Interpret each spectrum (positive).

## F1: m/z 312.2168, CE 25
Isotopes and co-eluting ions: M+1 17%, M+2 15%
60.081  5 C3H10N+ | 85.029  74 C4H5O2+ | 86.032  2 | 91.054  30 C7H7+ | 109.101  9 C8H13+ | 123.117  4 C9H15+ | 133.101  3 C10H13+ | 144.102  3 C7H14NO2+ | 149.023  16 C8H5O3+ | 151.112  6 C10H15O+ | 202.078  6 | 235.144  4 | 253.143  8 C14H21O4+ | 312.217  100 C17H30NO4+ precursor
Interpretation: [M+H]+ of CAR 10:2, C17H29NO4 (rule-based lipid annotation). tR 702 s.

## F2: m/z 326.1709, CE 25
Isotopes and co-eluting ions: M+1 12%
70.065  9 C4H8N+ | 72.081  3 | 89.060  8 C4H9O2+ | 98.984  49 | 116.071  100 C5H10NO2+ | 117.074  5 | 133.086  5 C6H13O3+ | 174.992  15 | 182.049  7 | 183.113  23 C9H15N2O2+ | 202.078  9 | 208.029  10 | 233.035  3 | 251.000  6
Interpretation: Likely formula C15H23N3O5 ([M+H]+, ion C15H24N3O5+). (p = 0.94). tR 706 s.
Ranked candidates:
CC(C)C(NC(=O)C1CCC(=O)N1)C(=O)N1CCCC1C(=O)O as [M+H]+ (in silico): 14%
Glu-Val-Pro, CC(C)C(NC(=O)C(N)CCC(=O)O)C(=O)N1CCCC1C(=O)O as [M+H-H2O]+: 4%
not listed: 82%

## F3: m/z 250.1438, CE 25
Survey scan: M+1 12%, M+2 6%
59.049  7 C3H7O+ | 72.026  5 | 91.054  5 C7H7+ | 98.984  5 | 119.073  17 C8H9N+• | 120.081  11 C8H10N+ | 154.070  4 | 156.990  4 | 172.018  6 | 186.128  8 C13H16N+ | 187.802  5 | 202.078  15 | 203.938  6 | 204.138  100 C13H18NO+ | 205.141  4 | 226.954  9 | 250.144  33 C14H20NO3+ precursor
Interpretation: Ion formula C14H20NO3+; adduct and structure open. (p = 0.99). tR 709 s.

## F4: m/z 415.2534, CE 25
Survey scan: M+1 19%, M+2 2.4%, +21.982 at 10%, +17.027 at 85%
87.044  5 C4H7O2+ | 89.060  100 C4H9O2+ (*CCOCCO) | 90.063  4 | 133.086  96 C6H13O3+ (*CCOCCOCCO) | 134.089  4 | 177.112  31 C8H17O4+ (*CCOCCOCCOCCO) | 221.138  6 C10H21O5+ (*CCOCCOCCOCCOCCO) | 283.175  3 C12H27O7+ (*OCCOCCOCCOCCOCCOCCO) | 327.201  4 C14H31O8+ (*OCCOCCOCCOCCOCCOCCOCCO) | 371.227  6 C16H35O9+ | 415.254  42 C18H39O10+ precursor
Interpretation: Level 2: Nonaethylene glycol | C18H38O10 | [M+H]+ | OCCOCCOCCOCCOCCOCCOCCOCCOCCO. tR 717 s.

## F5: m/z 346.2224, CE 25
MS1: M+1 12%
60.081  6 C3H10N+ | 60.092  3 | 85.028  24 C4H5O2+ | 119.037  4 C7H5NO+• | 121.101  4 C9H13+ | 139.112  13 C9H15O+ | 185.117  8 C10H17O3+ | 202.078  12 | 203.128  29 C10H19O4+ | 267.279  3 | 284.299  4 | 287.149  6 C14H23O6+ | 301.104  3 | 335.106  4 | 346.223  100 C17H32NO6+ precursor
Interpretation: Level 3: CAR 10:1;O2 | C17H31NO6 | [M+H]+. tR 717 s.

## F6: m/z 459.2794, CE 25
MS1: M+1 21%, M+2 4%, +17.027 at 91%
87.044  9 C4H7O2+ | 89.060  100 C4H9O2+ (*CCOCCO) | 133.086  94 C6H13O3+ (*CCOCCOCCO) | 134.089  6 | 175.096  4 C8H15O4+ | 177.112  31 C8H17O4+ (*CCOCCOCCOCCO) | 202.078  4 | 221.138  7 C10H21O5+ (*CCOCCOCCOCCOCCO) | 415.254  5 C18H39O10+ | 459.281  16 C20H43O11+ precursor
Interpretation: [M+H]+, C20H42O11, OCCOCCOCCOCCOCCOCCOCCOCCOCCOCCO, decaethylene glycol [level 2]. tR 729 s.

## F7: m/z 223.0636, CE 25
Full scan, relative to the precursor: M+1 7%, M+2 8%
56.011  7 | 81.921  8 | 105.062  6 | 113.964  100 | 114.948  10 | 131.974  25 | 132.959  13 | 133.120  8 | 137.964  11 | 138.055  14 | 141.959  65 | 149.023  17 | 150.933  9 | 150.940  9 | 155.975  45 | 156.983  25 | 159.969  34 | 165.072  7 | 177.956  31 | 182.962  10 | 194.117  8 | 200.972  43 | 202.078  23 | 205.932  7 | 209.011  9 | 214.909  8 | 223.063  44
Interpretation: Unknown. tR 731 s.

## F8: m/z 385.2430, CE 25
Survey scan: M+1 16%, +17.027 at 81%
67.101  13 | 87.044  14 C4H7O2+ | 89.060  93 C4H9O2+ | 101.059  17 C5H9O2+ | 111.044  14 C6H7O2+ | 127.112  45 C8H15O+ | 129.055  30 C6H9O3+ | 131.109  12 | 133.086  100 C6H13O3+ | 147.065  20 C6H11O4+ | 177.113  29 C8H17O4+ | 200.932  11 | 202.078  41 | 231.154  13 | 283.176  27 C12H27O7+ | 332.335  12 | 369.022  13 | 385.244  26 C17H37O9+ precursor
Interpretation: Formula only (level 4): C17H36O9, [M+H]+. tR 733 s.

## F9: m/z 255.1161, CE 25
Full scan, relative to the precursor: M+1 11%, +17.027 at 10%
56.086  10 | 84.081  27 C5H10N+ | 130.086  21 C6H12NO2+ | 137.921  10 | 148.112  43 C10H14N+ | 164.107  13 C10H14NO+ | 182.096  28 | 192.084  20 C11H14NS+ | 202.078  33 | 209.111  19 C11H17N2S+ | 209.129  90 C11H17N2O2+ | 210.059  13 C10H12NO2S+ | 210.092  26 | 228.102  25 | 255.116  100 C12H19N2O2S+ precursor
Interpretation: Formula C12H18N2O2S ([M+H]+), rings plus double bonds: 5. No structure assigned. tR 734 s.

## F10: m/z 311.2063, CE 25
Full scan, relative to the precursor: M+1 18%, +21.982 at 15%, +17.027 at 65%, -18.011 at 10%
59.049  25 C3H7O+ | 89.060  100 C4H9O2+ | 103.075  33 C5H11O2+ | 132.135  24 | 133.086  61 C6H13O3+ | 147.101  29 C7H15O3+ | 202.078  82 | 241.214  27
Interpretation: Likely formula C14H30O7 ([M+H]+, ion C14H31O7+). (p = 0.94). tR 738 s.
Ranked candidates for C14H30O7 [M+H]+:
COCCOCCOCCOCCOCCOCCOC: 10%
CC(O)COC(C)COCCOCCOCCOCCO (in silico): 3%
not listed: 87%

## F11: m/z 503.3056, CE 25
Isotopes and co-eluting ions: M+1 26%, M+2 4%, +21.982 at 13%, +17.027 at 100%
87.044  8 C4H7O2+ | 89.060  86 C4H9O2+ (*CCOCCO) | 131.070  5 C6H11O3+ | 133.086  100 C6H13O3+ (*CCOCCOCCO) | 134.089  5 | 175.097  3 C8H15O4+ | 177.112  29 C8H17O4+ (*CCOCCOCCOCCO) | 202.078  5 | 221.138  8 C10H21O5+ (*CCOCCOCCOCCOCCO) | 459.280  4 C20H43O11+ | 503.307  41 C22H47O12+ precursor
Interpretation: Neutral formula C22H46O12 ([M+H]+); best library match undecaethylene glycol, SMILES OCCOCCOCCOCCOCCOCCOCCOCCOCCOCCOCCO. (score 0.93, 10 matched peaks). tR 741 s.

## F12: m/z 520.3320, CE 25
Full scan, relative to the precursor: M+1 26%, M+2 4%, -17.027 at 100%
87.044  7 C4H7O2+ | 89.060  78 C4H9O2+ | 90.063  5 | 131.070  6 C6H11O3+ | 133.086  100 C6H13O3+ | 134.089  4 | 175.097  4 C8H15O4+ | 177.112  28 C8H17O4+ | 202.078  7 | 221.138  4 C10H21O5+ | 223.064  6 | 299.062  14 | 300.062  4 | 459.279  6 | 503.306  88 C22H47O12+ | 504.310  22 | 520.333  67 C22H50NO12+ precursor
Interpretation: Level 3: C22H46O12 | [M+NH4]+ | undecaethylene glycol or isomer | OCCOCCOCCOCCOCCOCCOCCOCCOCCOCCOCCO. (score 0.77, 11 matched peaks). tR 741 s.

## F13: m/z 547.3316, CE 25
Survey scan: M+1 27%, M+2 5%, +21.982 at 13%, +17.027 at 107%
87.044  10 C4H7O2+ | 89.060  100 C4H9O2+ | 131.070  4 C6H11O3+ | 133.086  95 C6H13O3+ | 134.089  3 | 175.096  4 C8H15O4+ | 177.112  30 C8H17O4+ | 202.078  8 | 208.236  3 | 221.138  5 C10H21O5+ | 309.190  5 C14H29O7+ | 327.202  5 C14H31O8+ | 415.752  4 | 503.306  4 C22H47O12+ | 547.333  41 C24H51O13+ precursor
Interpretation: Ion formula C24H51O13+; adduct and structure open. Class: Organooxygen compounds. (p = 0.99). tR 751 s.

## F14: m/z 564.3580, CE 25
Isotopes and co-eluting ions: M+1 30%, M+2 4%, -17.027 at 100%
87.044  10 C4H7O2+ | 89.060  87 C4H9O2+ | 133.086  100 C6H13O3+ | 134.089  6 | 175.096  4 C8H15O4+ | 177.112  37 C8H17O4+ | 202.078  10 | 309.189  4 C14H29O7+ | 334.138  4 | 363.293  4 | 547.333  93 C24H51O13+ | 548.337  22 | 564.360  79 C24H54NO13+ precursor
Interpretation: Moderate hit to dodecaethylene glycol, C(CO)OCCOCCOCCOCCOCCOCCOCCOCCOCCOCCOCCO; C24H50O13 as [M+NH4]+. The formula is firmer than the structure. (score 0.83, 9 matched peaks). tR 752 s.

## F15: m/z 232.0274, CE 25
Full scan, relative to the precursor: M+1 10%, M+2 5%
110.060  25 C6H8NO+ | 152.071  100 C8H10NO2+ (*Oc1ccc(NC(C)=O)cc1) | 153.074  7 | 202.078  8 | 212.952  4 | 232.027  15 C8H10NO5S+ precursor
Interpretation: C8H9NO5S, seen as [M+H]+; assigned to Paracetamol sulfate, CC(=O)Nc1ccc(OS(=O)(=O)O)cc1. (p = 0.91). tR 754 s.
Ranked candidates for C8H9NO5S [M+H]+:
Paracetamol sulfate, CC(=O)Nc1ccc(OS(=O)(=O)O)cc1: 91%
not listed: 9%

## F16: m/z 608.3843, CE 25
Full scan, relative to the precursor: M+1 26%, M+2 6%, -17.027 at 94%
87.044  11 C4H7O2+ | 89.060  94 C4H9O2+ (*CCOCCO) | 117.033  6 C8H5O+ | 128.106  6 | 133.086  100 C6H13O3+ (*CCOCCOCCO) | 135.086  6 | 174.799  7 | 177.112  26 C8H17O4+ (*CCOCCOCCOCCO) | 202.078  19 C16H10+• | 250.078  7 | 311.909  6 | 324.833  6 | 528.745  7
Interpretation: C26H54O14, seen as [M+NH4]+; assigned to HO-PEG13-OH, OCCOCCOCCOCCOCCOCCOCCOCCOCCOCCOCCOCCOCCO. (p = 0.94). tR 761 s.
Ranked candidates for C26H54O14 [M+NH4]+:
HO-PEG13-OH, OCCOCCOCCOCCOCCOCCOCCOCCOCCOCCOCCOCCOCCO: 94%
not listed: 6%

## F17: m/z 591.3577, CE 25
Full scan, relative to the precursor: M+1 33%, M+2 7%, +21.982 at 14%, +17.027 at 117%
87.044  7 C4H7O2+ | 89.060  93 C4H9O2+ | 117.933  6 | 133.086  100 C6H13O3+ | 134.089  5 | 177.112  29 C8H17O4+ | 202.078  18 | 221.138  8 C10H21O5+ | 235.801  6 | 242.037  5 | 308.330  7 | 528.980  7
Interpretation: Level 3: C26H54O14 | [M+H]+ | HO-PEG13-OH or isomer | C(COCCOCCOCCOCCO)OCCOCCOCCOCCOCCOCCOCCOCCO. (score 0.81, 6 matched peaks). tR 761 s.

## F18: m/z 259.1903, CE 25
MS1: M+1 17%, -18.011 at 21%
55.054  8 C4H7+ | 57.070  22 C4H9+ | 71.086  17 C5H11+ | 83.049  9 C5H7O+ | 83.095  7 | 87.900  9 | 101.060  88 C5H9O2+ | 111.044  77 C6H7O2+ | 129.055  100 C6H9O3+ | 147.065  69 C6H11O4+ | 172.984  7 | 184.956  13 | 194.941  19 | 202.078  21 | 212.951  33 | 217.957  30 | 225.886  9 | 235.968  11 | 257.105  7
Interpretation: Likely formula C14H26O4 ([M+H]+, ion C14H27O4+). (p = 0.99). tR 768 s.
Ranked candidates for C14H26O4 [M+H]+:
Mono(2-ethylhexyl) adipate, CCCCC(CC)COC(=O)CCCCC(=O)O: 12%
Diisobutyl adipate, CC(C)COC(=O)CCCCC(=O)OCC(C)C: 6%
dibutyladipate, CCCCOC(=O)CCCCC(=O)OCCCC: 4%
not listed: 78%

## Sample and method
Organism or sample type: Homo sapiens
Acquired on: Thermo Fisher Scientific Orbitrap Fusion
Extract: methanol
Clinical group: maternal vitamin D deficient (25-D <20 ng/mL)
Material: infant stool
This injection: sample source: Infant Stool MS Ionization; chromatography: Reversed phase; Phenomenex Luna C18 (100 mm x 1 mm, 3-micron, 100 angstrom Pore)
Dataset: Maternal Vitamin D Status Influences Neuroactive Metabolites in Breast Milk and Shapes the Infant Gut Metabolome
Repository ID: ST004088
